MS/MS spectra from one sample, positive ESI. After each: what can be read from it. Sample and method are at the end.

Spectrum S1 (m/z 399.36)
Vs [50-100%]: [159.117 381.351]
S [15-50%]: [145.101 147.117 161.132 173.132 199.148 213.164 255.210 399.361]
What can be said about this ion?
Tentative: Brassicasterol (C28H46O, [M+H]+), CC(C)C(C)C=CC(C)C1CCC2C3CC=C4CC(O)CCC4(C)C3CCC12C, or a close isomer. RT = 7.4 min.
Assigned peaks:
  145.101 C11H13+
  147.117 C11H15+
  159.117 C12H15+
  161.132 C12H17+
  173.132 C13H17+
  199.148 C15H19+
  213.164 C16H21+ loss of C12H26O
  255.210 C19H27+ loss of C9H20O
  381.351 C28H45+ loss of H2O
  399.361 C28H47O+ (precursor)

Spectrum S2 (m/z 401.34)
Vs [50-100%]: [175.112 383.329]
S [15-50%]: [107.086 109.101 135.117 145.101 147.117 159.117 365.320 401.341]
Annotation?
[M+H]+ of C27H44O2. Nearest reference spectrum 7-Oxocholesterol, CC(C)CCCC(C)C1CCC2C3C(=O)C=C4CC(O)CCC4(C)C3CCC12C; the fit is partial, so an isomer is as likely. RT = 7.6 min.
Assigned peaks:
  107.086 C8H11+
  109.101 C8H13+
  135.117 C10H15+
  145.101 C11H13+
  147.117 C11H15+
  159.117 C12H15+
  175.112 C12H15O+
  365.320 C27H41+ loss of 2 H2O
  383.329 C27H43O+ loss of H2O
  401.341 C27H45O2+ (precursor)

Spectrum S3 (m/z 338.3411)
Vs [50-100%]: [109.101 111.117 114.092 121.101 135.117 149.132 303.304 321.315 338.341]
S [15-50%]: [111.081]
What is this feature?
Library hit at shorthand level: FA 22:1 amide | C22H43NO | [M+H]+. Double-bond position and branching are not determined. RT = 7.6 min.
Assigned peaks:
  109.101 C8H13+
  111.117 C8H15+
  114.092 C6H12NO+
  135.117 C10H15+
  149.132 C11H17+ loss of C11H27NO
  303.304 C22H39+ loss of H2O + NH3
  321.315 C22H41O+ loss of NH3
  338.341 C22H44NO+ (precursor)

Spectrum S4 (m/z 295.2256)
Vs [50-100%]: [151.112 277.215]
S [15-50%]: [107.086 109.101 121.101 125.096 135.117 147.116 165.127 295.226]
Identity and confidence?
[M+H]+ of C18H30O3. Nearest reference: FA 18:3;O; the fit is partial. Only the carbons, unsaturation and extra oxygens of the chain are known. RT = 7.8 min.
Assigned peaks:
  107.086 C8H11+ loss of C10H20O3
  109.101 C8H13+ loss of C10H18O3
  135.117 C10H15+ loss of C8H16O3
  147.116 C11H15+ loss of C7H16O3
  151.112 C10H15O+ loss of C8H16O2
  165.127 C11H17O+ loss of C7H14O2
  277.215 C18H29O2+ loss of H2O
  295.226 C18H31O3+ (precursor)

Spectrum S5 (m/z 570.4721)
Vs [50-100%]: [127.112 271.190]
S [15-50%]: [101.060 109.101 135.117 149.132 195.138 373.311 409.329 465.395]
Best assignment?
triacylglycerol; TG 30:1; C33H60O6; [M+NH4]+. RT = 8.7 min.
Assigned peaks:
  101.060 C5H9O2+
  109.101 C8H13+
  127.112 C8H15O+
  135.117 C10H15+
  149.132 C11H17+
  195.138 C12H19O2+
  271.190 C15H27O4+
  465.395 C29H53O4+ loss of C4H11NO2

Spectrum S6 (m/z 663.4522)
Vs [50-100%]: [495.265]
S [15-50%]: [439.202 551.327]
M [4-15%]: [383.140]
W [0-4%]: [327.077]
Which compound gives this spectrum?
[M+H]+ of Tris(2,4-di-tert-butylphenyl)phosphate (C42H63O4P); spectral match. CC(C)(C)c1ccc(OP(=O)(Oc2ccc(C(C)(C)C)cc2C(C)(C)C)Oc2ccc(C(C)(C)C)cc2C(C)(C)C)c(C(C)(C)C)c1. RT = 8.8 min.
Assigned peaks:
  383.140 C22H24O4P+
  439.202 C26H32O4P+
  495.265 C30H40O4P+ loss of C12H24
  551.327 C34H48O4P+ loss of C8H16

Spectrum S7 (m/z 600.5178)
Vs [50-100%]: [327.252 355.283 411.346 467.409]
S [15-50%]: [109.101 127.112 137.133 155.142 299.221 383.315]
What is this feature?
Lipid: TG 32:0 (C35H66O6, [M+NH4]+). Only the total of carbons and double bonds is known. RT = 9.2 min.
Assigned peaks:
  109.101 C8H13+
  127.112 C8H15O+
  137.133 C10H17+
  155.142 C10H19O+
  299.221 C17H31O4+
  327.252 C19H35O4+
  355.283 C21H39O4+
  383.315 C23H43O4+
  411.346 C25H47O4+ loss of C10H23NO2
  467.409 C29H55O4+ loss of C6H15NO2

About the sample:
Listed for the study as a whole: Homo sapiens, Felis catus
MS platform: qExactive
Preparation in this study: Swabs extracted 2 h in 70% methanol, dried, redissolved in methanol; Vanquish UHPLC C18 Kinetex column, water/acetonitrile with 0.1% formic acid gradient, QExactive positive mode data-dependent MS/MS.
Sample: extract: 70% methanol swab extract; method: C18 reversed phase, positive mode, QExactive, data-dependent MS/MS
Study: Fermentation Festival Samples GNPS
Keywords: Fermentation
